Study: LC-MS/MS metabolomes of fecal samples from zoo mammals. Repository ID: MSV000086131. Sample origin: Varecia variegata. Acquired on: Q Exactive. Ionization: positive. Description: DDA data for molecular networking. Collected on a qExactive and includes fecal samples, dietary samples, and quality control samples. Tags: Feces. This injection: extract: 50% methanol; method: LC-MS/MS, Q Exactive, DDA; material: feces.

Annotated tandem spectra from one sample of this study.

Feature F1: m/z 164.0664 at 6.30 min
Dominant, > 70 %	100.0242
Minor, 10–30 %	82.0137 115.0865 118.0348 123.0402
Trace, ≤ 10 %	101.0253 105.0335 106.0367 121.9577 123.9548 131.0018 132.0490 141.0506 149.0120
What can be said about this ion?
No annotation.

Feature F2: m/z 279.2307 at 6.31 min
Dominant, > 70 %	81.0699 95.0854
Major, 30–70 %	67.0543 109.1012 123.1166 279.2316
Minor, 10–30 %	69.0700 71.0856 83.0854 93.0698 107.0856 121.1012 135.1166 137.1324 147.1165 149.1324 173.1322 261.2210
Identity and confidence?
Composition C18H31O2+; not identified further. Class: Fatty Acyls. Estimated probability 1.00.
Annotated peaks: 279.2316: C18H31O2+ (precursor); 261.2210: C18H29O+ loss of H2O; 149.1324: C11H17+; 147.1165: C11H15+; 137.1324: C10H17+; 135.1166: C10H15+; 123.1166: C9H15+; 121.1012: C9H13+; 109.1012: C8H13+; 107.0856: C8H11+; 95.0854: C7H11+; 93.0698: C7H9+; 83.0854: C6H11+; 81.0699: C6H9+; 71.0856: C5H11+; 69.0700: C5H9+; 67.0543: C5H7+

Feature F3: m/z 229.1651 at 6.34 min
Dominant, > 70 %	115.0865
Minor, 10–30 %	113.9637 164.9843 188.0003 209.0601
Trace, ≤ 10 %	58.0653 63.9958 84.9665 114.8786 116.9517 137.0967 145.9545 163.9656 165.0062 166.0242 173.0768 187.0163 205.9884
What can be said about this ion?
Composition C10H21N4O2+; not identified further. Estimated probability 0.99.
Annotated peaks: 115.0865: C5H11N2O+

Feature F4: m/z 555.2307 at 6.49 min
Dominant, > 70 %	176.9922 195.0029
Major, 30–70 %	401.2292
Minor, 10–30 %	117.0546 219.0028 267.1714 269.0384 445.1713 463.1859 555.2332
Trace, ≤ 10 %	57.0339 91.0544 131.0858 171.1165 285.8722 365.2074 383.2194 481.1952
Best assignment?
No confident match or formula.

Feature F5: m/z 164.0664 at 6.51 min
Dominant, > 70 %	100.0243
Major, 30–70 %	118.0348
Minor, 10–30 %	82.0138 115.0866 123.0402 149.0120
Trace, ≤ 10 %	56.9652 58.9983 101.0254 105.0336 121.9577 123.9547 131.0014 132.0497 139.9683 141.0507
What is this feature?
No confident match or formula.

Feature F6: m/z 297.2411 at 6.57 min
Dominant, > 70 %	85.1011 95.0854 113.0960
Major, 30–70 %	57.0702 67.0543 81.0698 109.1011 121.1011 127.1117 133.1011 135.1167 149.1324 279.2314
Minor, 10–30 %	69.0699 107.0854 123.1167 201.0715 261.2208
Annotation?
Composition C18H33O3+; not identified further. Class: Fatty Acyls. Estimated probability 1.00.
Annotated peaks: 279.2314: C18H31O2+ loss of H2O; 261.2208: C18H29O+ loss of 2 H2O; 149.1324: C11H17+; 135.1167: C10H15+; 133.1011: C10H13+; 127.1117: C8H15O+; 123.1167: C9H15+; 121.1011: C9H13+; 113.0960: C7H13O+; 109.1011: C8H13+; 107.0854: C8H11+; 95.0854: C7H11+; 85.1011: C6H13+; 81.0698: C6H9+; 69.0699: C5H9+; 67.0543: C5H7+; 57.0702: C4H9+

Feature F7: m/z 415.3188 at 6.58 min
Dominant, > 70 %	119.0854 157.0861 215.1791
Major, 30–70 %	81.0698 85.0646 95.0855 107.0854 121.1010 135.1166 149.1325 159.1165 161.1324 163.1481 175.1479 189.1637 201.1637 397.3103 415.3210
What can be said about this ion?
Composition C27H43O3+; not identified further. Class: Steroids and steroid derivatives. Estimated probability 1.00.
Annotated peaks: 415.3210: C27H43O3+ (precursor); 397.3103: C27H41O2+ loss of H2O; 215.1791: C16H23+; 201.1637: C15H21+; 189.1637: C14H21+; 175.1479: C13H19+; 163.1481: C12H19+; 161.1324: C12H17+; 159.1165: C12H15+; 157.0861: C8H13O3+; 149.1325: C11H17+; 135.1166: C10H15+; 121.1010: C9H13+; 119.0854: C9H11+; 107.0854: C8H11+; 95.0855: C7H11+; 85.0646: C5H9O+; 81.0698: C6H9+

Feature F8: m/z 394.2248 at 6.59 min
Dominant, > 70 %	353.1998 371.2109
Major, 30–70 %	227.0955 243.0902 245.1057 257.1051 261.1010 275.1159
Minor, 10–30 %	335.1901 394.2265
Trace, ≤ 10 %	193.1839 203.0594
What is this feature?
No confident match or formula.
